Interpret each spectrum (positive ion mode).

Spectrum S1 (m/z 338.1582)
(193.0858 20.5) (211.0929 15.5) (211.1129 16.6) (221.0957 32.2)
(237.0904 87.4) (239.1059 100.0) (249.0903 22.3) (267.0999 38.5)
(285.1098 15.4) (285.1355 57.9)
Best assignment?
Fragments: 249.0903 C17H13O2+, 239.1059 C16H15O2+, 237.0904 C16H13O2+, 221.0957 C16H13O+. The ion is C17H24NO6+. Elutes at 7.5 min.

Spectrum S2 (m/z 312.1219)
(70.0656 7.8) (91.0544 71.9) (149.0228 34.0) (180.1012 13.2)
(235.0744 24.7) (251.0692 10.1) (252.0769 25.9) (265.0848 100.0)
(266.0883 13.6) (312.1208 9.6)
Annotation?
The ion is C18H18NO4+. Elutes at 7.5 min.

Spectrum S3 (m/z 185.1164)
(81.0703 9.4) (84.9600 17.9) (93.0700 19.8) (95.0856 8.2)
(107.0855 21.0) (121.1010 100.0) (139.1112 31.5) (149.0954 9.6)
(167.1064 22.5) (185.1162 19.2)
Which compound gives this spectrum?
The ion is C10H17O3+. Elutes at 7.5 min.

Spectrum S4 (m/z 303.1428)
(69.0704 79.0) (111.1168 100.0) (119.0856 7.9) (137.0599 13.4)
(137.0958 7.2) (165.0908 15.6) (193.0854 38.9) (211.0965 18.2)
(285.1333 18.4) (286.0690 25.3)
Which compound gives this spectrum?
Assigned ions: 193.0854 C11H13O3+, 111.1168 C8H15+, 69.0704 C5H9+. Likely formula C14H22O7 ([M+H]+, ion C14H23O7+). Elutes at 7.4 min.

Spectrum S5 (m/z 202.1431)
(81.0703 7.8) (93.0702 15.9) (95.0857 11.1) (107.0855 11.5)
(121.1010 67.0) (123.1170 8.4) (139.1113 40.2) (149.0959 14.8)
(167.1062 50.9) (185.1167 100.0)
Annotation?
Likely formula C10H16O3 ([M+NH4]+, ion C10H20NO3+). Elutes at 7.5 min.

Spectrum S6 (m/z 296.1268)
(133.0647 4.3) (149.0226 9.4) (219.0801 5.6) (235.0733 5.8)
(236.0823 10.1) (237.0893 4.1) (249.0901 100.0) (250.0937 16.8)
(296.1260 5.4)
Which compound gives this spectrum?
Fragment formulas: 249.0901 C17H13O2+, 219.0801 C16H11O+, 149.0226 C8H5O3+, 133.0647 C9H9O+. Ion formula probably C18H18NO3+. Elutes at 7.7 min.

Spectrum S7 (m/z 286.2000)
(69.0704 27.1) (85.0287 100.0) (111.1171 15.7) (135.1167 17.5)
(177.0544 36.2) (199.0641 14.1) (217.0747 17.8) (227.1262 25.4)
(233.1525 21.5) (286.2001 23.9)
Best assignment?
Assigned ions: 233.1525 C15H21O2+, 135.1167 C10H15+, 111.1171 C8H15+, 85.0287 C4H5O2+, 69.0704 C5H9+. Level 3: CAR 8:1 | C15H27NO4 | [M+H]+. Elutes at 7.6 min.

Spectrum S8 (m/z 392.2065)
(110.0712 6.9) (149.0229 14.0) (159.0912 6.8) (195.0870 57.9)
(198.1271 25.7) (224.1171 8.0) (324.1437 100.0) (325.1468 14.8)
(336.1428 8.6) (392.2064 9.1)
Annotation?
Fragment formulas: 324.1437 C17H18N5O2+, 195.0870 C8H11N4O2+. [M+H]+ of Roquefortine D (C22H25N5O2); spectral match. c1(CC2NC(=O)C3CC4(C(C)(C)C=C)c5ccccc5NC4N3C2=O)cnc[nH]1. Compound class: Indoles and derivatives. Elutes at 7.5 min.

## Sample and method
The study covers: Bacteria, Fungi
Acquired on: Q Exactive Plus
Setting: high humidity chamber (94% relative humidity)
Material: building material coupon swab
Title: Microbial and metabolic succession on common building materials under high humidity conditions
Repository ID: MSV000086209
